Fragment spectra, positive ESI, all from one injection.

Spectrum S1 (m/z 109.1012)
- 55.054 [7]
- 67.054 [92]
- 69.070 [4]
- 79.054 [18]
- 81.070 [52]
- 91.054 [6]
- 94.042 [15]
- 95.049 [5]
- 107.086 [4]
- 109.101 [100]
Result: Composition C8H13+; not identified further. Estimated probability 1.00. RT = 663 s.
Peak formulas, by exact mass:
  55.054 = C4H7+ (C4H6 lost)
  67.054 = C5H7+ (C3H6 lost)
  69.070 = C5H9+ (C3H4 lost)
  79.054 = C6H7+ (C2H6 lost)
  81.070 = C6H9+ (C2H4 lost)
  109.101 = precursor

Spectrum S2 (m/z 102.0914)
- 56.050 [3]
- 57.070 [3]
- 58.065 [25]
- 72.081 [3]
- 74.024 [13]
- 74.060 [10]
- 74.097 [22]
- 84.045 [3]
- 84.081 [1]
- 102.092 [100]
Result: Composition C5H12NO+; not identified further. Estimated probability 1.00. RT = 663 s.
Peak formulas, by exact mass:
  56.050 = C3H6N+ (C2H6O lost)
  57.070 = C4H9+ (CH3NO lost)
  58.065 = C3H8N+ (C2H4O lost)
  72.081 = C4H10N+ (CH2O lost)
  74.060 = C3H8NO+ (C2H4 lost)
  74.097 = C4H12N+ (CO lost)
  84.081 = C5H10N+ (H2O lost)
  102.092 = precursor

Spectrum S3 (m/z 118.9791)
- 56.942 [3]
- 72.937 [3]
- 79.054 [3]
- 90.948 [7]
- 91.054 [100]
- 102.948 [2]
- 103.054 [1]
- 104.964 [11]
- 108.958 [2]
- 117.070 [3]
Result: No annotation. RT = 664 s

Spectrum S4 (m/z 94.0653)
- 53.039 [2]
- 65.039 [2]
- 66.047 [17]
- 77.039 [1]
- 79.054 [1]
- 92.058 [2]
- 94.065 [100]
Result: Composition C6H8N+; not identified further. Class: Benzene and substituted derivatives. Estimated probability 1.00. RT = 666 s.
Peak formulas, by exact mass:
  53.039 = C4H5+ (C2H3N lost)
  65.039 = C5H5+ (CH3N lost)
  77.039 = C6H5+ (NH3 lost)
  94.065 = precursor

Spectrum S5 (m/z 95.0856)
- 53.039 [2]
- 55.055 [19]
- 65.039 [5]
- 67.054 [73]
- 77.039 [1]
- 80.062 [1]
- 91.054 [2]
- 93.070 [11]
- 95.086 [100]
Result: Composition C7H11+; not identified further. Estimated probability 1.00. RT = 669 s.
Peak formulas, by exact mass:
  55.055 = C4H7+ (C3H4 lost)
  65.039 = C5H5+ (C2H6 lost)
  67.054 = C5H7+ (C2H4 lost)
  95.086 = precursor

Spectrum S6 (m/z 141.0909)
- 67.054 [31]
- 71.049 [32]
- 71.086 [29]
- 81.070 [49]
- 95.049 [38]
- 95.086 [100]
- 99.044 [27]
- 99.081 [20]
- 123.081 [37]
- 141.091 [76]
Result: Composition C8H13O2+; not identified further. Estimated probability 1.00. RT = 669 s.
Peak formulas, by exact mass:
  67.054 = C5H7+ (C3H6O2 lost)
  71.049 = C4H7O+ (C4H6O lost)
  71.086 = C5H11+ (C3H2O2 lost)
  81.070 = C6H9+ (C2H4O2 lost)
  95.049 = C6H7O+ (C2H6O lost)
  95.086 = C7H11+ (CH2O2 lost)
  99.044 = C5H7O2+ (C3H6 lost)
  99.081 = C6H11O+ (C2H2O lost)
  123.081 = C8H11O+ (H2O lost)
  141.091 = precursor

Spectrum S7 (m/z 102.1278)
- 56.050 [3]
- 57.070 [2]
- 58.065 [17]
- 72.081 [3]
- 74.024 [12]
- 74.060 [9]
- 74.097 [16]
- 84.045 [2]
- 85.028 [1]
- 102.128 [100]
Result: C6H16N+; most likely C6H15N as [M+H]+. No structure assigned. Class: Organonitrogen compounds. Estimated probability 0.99. RT = 670 s.
Structure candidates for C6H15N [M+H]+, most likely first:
  Triethylamine, CCN(CC)CC 57%
  hexylamine, CCCCCCN 4%
  other 39%
Peak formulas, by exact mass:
  57.070 = C4H9+ (C2H7N lost)
  58.065 = C3H8N+ (C3H8 lost)
  72.081 = C4H10N+ (C2H6 lost)
  74.097 = C4H12N+ (C2H4 lost)
  102.128 = precursor

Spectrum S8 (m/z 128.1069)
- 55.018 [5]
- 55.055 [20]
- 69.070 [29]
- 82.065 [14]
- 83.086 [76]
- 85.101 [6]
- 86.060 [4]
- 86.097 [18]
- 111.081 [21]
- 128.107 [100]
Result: Composition C7H14NO+; not identified further. Estimated probability 1.00. RT = 670 s.
Peak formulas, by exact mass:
  55.018 = C3H3O+ (C4H11N lost)
  55.055 = C4H7+ (C3H7NO lost)
  69.070 = C5H9+ (C2H5NO lost)
  82.065 = C5H8N+ (C2H6O lost)
  83.086 = C6H11+ (CH3NO lost)
  85.101 = C6H13+ (HNCO lost)
  86.060 = C4H8NO+ (C3H6 lost)
  86.097 = C5H12N+ (C2H2O lost)
  111.081 = C7H11O+ (NH3 lost)
  128.107 = precursor

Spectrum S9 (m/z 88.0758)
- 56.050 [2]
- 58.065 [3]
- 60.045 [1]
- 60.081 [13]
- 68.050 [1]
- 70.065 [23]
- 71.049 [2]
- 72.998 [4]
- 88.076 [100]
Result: C4H10NO+; most likely C4H9NO as [M+H]+. No structure assigned. Estimated probability 0.79. RT = 670 s.
Structure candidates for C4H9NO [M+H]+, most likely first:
  2-methylazetidin-2-ol, CC1(O)CCN1 4%
  3-aminobut-3-en-2-ol, C=C(N)C(C)O 4%
  1-imino-2-methylpropan-2-ol, CC(C)(O)C=N 3%
  other 89%
Peak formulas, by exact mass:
  56.050 = C3H6N+ (CH4O lost)
  58.065 = C3H8N+ (CH2O lost)
  60.045 = C2H6NO+ (C2H4 lost)
  60.081 = C3H10N+ (CO lost)
  70.065 = C4H8N+ (H2O lost)
  71.049 = C4H7O+ (NH3 lost)
  88.076 = precursor

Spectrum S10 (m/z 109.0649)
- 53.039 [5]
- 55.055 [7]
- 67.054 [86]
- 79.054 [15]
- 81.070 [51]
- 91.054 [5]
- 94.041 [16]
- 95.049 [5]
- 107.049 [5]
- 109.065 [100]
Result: Composition C7H9O+; not identified further. Estimated probability 1.00. RT = 678 s.
Peak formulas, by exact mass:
  53.039 = C4H5+ (C3H4O lost)
  55.055 = C4H7+ (C3H2O lost)
  67.054 = C5H7+ (C2H2O lost)
  79.054 = C6H7+ (CH2O lost)
  81.070 = C6H9+ (CO lost)
  91.054 = C7H7+ (H2O lost)
  94.041 = C6H6O+•
  95.049 = C6H7O+ (CH2 lost)
  109.065 = precursor

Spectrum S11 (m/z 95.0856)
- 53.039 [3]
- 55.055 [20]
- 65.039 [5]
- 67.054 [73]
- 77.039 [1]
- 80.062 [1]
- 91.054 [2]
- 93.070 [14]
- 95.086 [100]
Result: Composition C7H11+; not identified further. Estimated probability 1.00. RT = 680 s.
Structure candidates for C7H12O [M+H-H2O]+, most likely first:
  2E,4Z-Heptadien-1-ol, CCC=CC=CCO 11%
  other 89%
Peak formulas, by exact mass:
  53.039 = C4H5+ (C3H6 lost)
  55.055 = C4H7+ (C3H4 lost)
  65.039 = C5H5+ (C2H6 lost)
  67.054 = C5H7+ (C2H4 lost)
  95.086 = precursor

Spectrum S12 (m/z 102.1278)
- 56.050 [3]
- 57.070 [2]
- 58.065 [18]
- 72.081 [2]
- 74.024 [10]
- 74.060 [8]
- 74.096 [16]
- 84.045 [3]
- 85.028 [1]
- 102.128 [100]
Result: C6H16N+; most likely C6H15N as [M+H]+. No structure assigned. Class: Organonitrogen compounds. Estimated probability 0.99. RT = 680 s.
Structure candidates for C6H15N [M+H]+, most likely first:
  Triethylamine, CCN(CC)CC 57%
  hexylamine, CCCCCCN 4%
  other 39%
Peak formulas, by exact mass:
  57.070 = C4H9+ (C2H7N lost)
  58.065 = C3H8N+ (C3H8 lost)
  72.081 = C4H10N+ (C2H6 lost)
  74.096 = C4H12N+ (C2H4 lost)
  102.128 = precursor

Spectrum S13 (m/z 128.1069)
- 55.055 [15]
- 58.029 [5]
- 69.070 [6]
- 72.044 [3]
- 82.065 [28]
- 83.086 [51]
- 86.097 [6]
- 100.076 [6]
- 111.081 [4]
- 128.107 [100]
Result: Composition C7H14NO+; not identified further. Estimated probability 1.00. RT = 680 s.
Peak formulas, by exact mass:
  55.055 = C4H7+ (C3H7NO lost)
  58.029 = C2H4NO+ (C5H10 lost)
  69.070 = C5H9+ (C2H5NO lost)
  72.044 = C3H6NO+ (C4H8 lost)
  82.065 = C5H8N+ (C2H6O lost)
  83.086 = C6H11+ (CH3NO lost)
  86.097 = C5H12N+ (C2H2O lost)
  100.076 = C5H10NO+ (C2H4 lost)
  111.081 = C7H11O+ (NH3 lost)
  128.107 = precursor

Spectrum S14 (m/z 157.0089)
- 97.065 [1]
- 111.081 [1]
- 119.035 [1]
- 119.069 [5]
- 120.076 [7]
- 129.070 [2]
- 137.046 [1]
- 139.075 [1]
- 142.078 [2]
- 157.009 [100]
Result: No annotation. RT = 681 s

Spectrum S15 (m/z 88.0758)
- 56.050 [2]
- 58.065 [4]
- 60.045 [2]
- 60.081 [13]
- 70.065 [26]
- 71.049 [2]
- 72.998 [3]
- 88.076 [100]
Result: C4H10NO+; most likely C4H9NO as [M+H]+. No structure assigned. Estimated probability 0.79. RT = 681 s.
Structure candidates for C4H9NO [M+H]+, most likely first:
  2-methylazetidin-2-ol, CC1(O)CCN1 4%
  3-aminobut-3-en-2-ol, C=C(N)C(C)O 4%
  1-imino-2-methylpropan-2-ol, CC(C)(O)C=N 3%
  other 89%
Peak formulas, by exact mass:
  56.050 = C3H6N+ (CH4O lost)
  58.065 = C3H8N+ (CH2O lost)
  60.045 = C2H6NO+ (C2H4 lost)
  60.081 = C3H10N+ (CO lost)
  70.065 = C4H8N+ (H2O lost)
  71.049 = C4H7O+ (NH3 lost)
  88.076 = precursor

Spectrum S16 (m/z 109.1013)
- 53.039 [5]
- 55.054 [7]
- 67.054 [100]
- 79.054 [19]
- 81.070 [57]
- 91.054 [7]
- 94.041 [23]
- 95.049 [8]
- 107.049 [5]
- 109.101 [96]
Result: Composition C8H13+; not identified further. Estimated probability 1.00. RT = 682 s.
Peak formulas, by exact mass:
  53.039 = C4H5+ (C4H8 lost)
  55.054 = C4H7+ (C4H6 lost)
  67.054 = C5H7+ (C3H6 lost)
  79.054 = C6H7+ (C2H6 lost)
  81.070 = C6H9+ (C2H4 lost)
  109.101 = precursor

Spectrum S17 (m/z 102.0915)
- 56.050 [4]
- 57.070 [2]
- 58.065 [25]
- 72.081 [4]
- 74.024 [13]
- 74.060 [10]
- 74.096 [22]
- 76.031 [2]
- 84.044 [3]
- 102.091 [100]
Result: Composition C5H12NO+; not identified further. Estimated probability 1.00. RT = 685 s.
Peak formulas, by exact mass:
  56.050 = C3H6N+ (C2H6O lost)
  57.070 = C4H9+ (CH3NO lost)
  58.065 = C3H8N+ (C2H4O lost)
  72.081 = C4H10N+ (CH2O lost)
  74.060 = C3H8NO+ (C2H4 lost)
  74.096 = C4H12N+ (CO lost)
  102.091 = precursor

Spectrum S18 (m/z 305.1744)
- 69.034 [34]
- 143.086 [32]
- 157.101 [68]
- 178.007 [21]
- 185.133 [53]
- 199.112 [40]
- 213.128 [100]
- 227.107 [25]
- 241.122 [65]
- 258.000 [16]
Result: Composition C18H25O4+; not identified further. Estimated probability 0.99. RT = 688 s.
Peak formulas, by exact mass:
  69.034 = C4H5O+
  143.086 = C11H11+
  157.101 = C12H13+
  185.133 = C14H17+
  199.112 = C14H15O+
  213.128 = C15H17O+ (C3H8O3 lost)
  227.107 = C15H15O2+ (C3H10O2 lost)
  241.122 = C16H17O2+ (C2H8O2 lost)

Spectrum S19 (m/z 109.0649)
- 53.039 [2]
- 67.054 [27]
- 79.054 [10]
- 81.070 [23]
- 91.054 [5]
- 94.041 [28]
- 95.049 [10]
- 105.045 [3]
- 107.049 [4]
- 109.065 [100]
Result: C7H9O+; most likely C7H8O as [M+H]+. No structure assigned. Estimated probability 0.99. RT = 689 s.
Peak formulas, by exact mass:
  53.039 = C4H5+ (C3H4O lost)
  67.054 = C5H7+ (C2H2O lost)
  79.054 = C6H7+ (CH2O lost)
  81.070 = C6H9+ (CO lost)
  91.054 = C7H7+ (H2O lost)
  94.041 = C6H6O+•
  95.049 = C6H7O+ (CH2 lost)
  109.065 = precursor

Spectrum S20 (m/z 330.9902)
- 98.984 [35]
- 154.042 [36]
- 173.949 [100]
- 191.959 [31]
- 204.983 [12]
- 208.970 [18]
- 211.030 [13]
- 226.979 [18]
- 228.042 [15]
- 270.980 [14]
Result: Not annotated. RT = 690 s

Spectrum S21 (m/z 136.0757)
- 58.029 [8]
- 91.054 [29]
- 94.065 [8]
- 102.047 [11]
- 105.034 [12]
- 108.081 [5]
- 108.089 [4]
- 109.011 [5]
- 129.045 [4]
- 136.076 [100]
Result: Composition C8H10NO+; not identified further. Estimated probability 0.99. RT = 690 s.
Peak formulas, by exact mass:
  58.029 = C2H4NO+ (C6H6 lost)
  91.054 = C7H7+ (CH3NO lost)
  94.065 = C6H8N+ (C2H2O lost)
  102.047 = C8H6+•
  105.034 = C7H5O+ (CH5N lost)
  108.081 = C7H10N+ (CO lost)
  136.076 = precursor

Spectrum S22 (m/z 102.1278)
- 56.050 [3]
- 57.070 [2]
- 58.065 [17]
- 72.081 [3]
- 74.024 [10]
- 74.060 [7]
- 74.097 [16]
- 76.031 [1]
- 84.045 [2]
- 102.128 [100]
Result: C6H16N+; most likely C6H15N as [M+H]+. No structure assigned. Class: Organonitrogen compounds. Estimated probability 0.98. RT = 691 s.
Structure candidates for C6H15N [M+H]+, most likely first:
  Triethylamine, CCN(CC)CC 57%
  hexylamine, CCCCCCN 4%
  other 39%
Peak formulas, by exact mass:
  57.070 = C4H9+ (C2H7N lost)
  58.065 = C3H8N+ (C3H8 lost)
  72.081 = C4H10N+ (C2H6 lost)
  74.097 = C4H12N+ (C2H4 lost)
  102.128 = precursor

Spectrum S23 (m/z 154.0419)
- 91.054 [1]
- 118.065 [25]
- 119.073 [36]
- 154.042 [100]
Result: Composition C8H9ClN+; not identified further. Estimated probability 0.99. RT = 693 s.
Structure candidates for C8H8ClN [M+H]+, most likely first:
  5-chloro-2,3-dihydro-1H-indole, Clc1ccc2c(c1)CCN2 12%
  4-chloro-2,3-dihydro-1H-indole, Clc1cccc2c1CCN2 8%
  7-chloro-2,3-dihydro-1H-indole, Clc1cccc2c1NCC2 7%
  6-chloro-2,3-dihydro-1H-indole, Clc1ccc2c(c1)NCC2 3%
  other 70%
Peak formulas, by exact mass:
  91.054 = C7H7+ (CH2ClN lost)
  118.065 = C8H8N+ (HCl lost)
  119.073 = C8H9N+•
  154.042 = precursor

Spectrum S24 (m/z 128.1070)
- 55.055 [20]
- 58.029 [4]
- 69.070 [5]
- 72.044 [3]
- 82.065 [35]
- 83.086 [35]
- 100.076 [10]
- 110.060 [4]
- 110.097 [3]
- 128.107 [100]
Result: Composition C7H14NO+; not identified further. Estimated probability 1.00. RT = 694 s.
Structure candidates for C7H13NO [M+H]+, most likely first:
  N-Cyclohexylformamide, O=CNC1CCCCC1 21%
  other 79%
Peak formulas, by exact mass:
  55.055 = C4H7+ (C3H7NO lost)
  58.029 = C2H4NO+ (C5H10 lost)
  69.070 = C5H9+ (C2H5NO lost)
  72.044 = C3H6NO+ (C4H8 lost)
  82.065 = C5H8N+ (C2H6O lost)
  83.086 = C6H11+ (CH3NO lost)
  100.076 = C5H10NO+ (C2H4 lost)
  110.097 = C7H12N+ (H2O lost)
  128.107 = precursor

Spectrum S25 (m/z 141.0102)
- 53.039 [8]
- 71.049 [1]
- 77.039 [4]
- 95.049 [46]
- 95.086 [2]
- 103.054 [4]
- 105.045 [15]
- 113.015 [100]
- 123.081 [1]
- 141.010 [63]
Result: C7H6ClO+; most likely C7H5ClO as [M+H]+. No structure assigned. Estimated probability 0.98. RT = 696 s.
Structure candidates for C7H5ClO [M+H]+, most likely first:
  4-Chlorobenzaldehyde, O=Cc1ccc(Cl)cc1 41%
  2-Chlorobenzaldehyde, O=Cc1ccccc1Cl 13%
  3-chlorobenzaldehyde, O=Cc1cccc(Cl)c1 10%
  other 36%
Peak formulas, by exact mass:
  53.039 = C4H5+ (C3HClO lost)
  77.039 = C6H5+ (CHClO lost)
  113.015 = C6H6Cl+ (CO lost)
  141.010 = precursor

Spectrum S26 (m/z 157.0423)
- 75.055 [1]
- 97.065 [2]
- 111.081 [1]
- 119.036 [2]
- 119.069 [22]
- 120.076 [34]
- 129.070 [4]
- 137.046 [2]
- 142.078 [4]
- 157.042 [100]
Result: Not annotated. RT = 696 s

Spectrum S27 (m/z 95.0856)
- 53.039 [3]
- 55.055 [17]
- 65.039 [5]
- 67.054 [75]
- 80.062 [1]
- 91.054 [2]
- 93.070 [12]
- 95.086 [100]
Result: Composition C7H11+; not identified further. Estimated probability 1.00. RT = 699 s.
Structure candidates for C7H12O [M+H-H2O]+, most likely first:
  2E,4Z-Heptadien-1-ol, CCC=CC=CCO 11%
  other 89%
Peak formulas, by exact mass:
  55.055 = C4H7+ (C3H4 lost)
  65.039 = C5H5+ (C2H6 lost)
  67.054 = C5H7+ (C2H4 lost)
  95.086 = precursor

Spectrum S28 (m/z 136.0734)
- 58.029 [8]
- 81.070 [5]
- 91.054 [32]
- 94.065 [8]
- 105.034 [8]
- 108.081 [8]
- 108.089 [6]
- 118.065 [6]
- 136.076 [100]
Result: Composition C8H10NO+; not identified further. Estimated probability 0.92. RT = 701 s.
Peak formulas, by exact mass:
  58.029 = C2H4NO+ (C6H6 lost)
  81.070 = C6H9+ (C2HNO lost)
  91.054 = C7H7+ (CH3NO lost)
  94.065 = C6H8N+ (C2H2O lost)
  105.034 = C7H5O+ (CH5N lost)
  108.081 = C7H10N+ (CO lost)
  118.065 = C8H8N+ (H2O lost)
  136.076 = precursor

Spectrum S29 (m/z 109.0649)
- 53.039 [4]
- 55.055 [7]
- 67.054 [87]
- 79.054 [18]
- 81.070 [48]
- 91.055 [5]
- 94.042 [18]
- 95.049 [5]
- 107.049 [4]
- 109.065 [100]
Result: Composition C7H9O+; not identified further. Estimated probability 1.00. RT = 702 s.
Peak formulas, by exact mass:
  53.039 = C4H5+ (C3H4O lost)
  55.055 = C4H7+ (C3H2O lost)
  67.054 = C5H7+ (C2H2O lost)
  79.054 = C6H7+ (CH2O lost)
  81.070 = C6H9+ (CO lost)
  91.055 = C7H7+ (H2O lost)
  94.042 = C6H6O+•
  95.049 = C6H7O+ (CH2 lost)
  109.065 = precursor

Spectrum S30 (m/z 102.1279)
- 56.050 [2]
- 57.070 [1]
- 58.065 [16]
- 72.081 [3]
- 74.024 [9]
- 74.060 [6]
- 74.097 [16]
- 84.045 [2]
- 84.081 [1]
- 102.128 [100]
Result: C6H16N+; most likely C6H15N as [M+H]+. No structure assigned. Estimated probability 0.99. RT = 702 s.
Structure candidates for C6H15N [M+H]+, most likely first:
  Triethylamine, CCN(CC)CC 57%
  hexylamine, CCCCCCN 4%
  other 39%
Peak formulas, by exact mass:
  57.070 = C4H9+ (C2H7N lost)
  58.065 = C3H8N+ (C3H8 lost)
  72.081 = C4H10N+ (C2H6 lost)
  74.097 = C4H12N+ (C2H4 lost)
  102.128 = precursor

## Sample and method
Acquired on: Q Exactive HF
Preparation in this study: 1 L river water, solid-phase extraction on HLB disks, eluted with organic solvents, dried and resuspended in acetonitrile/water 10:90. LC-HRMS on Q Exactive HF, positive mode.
Setting: river, Luxembourg monitoring
Method: LC-HRMS Q Exactive HF, positive mode
Extract: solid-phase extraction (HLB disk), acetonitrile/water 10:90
Material: river surface water
Dataset: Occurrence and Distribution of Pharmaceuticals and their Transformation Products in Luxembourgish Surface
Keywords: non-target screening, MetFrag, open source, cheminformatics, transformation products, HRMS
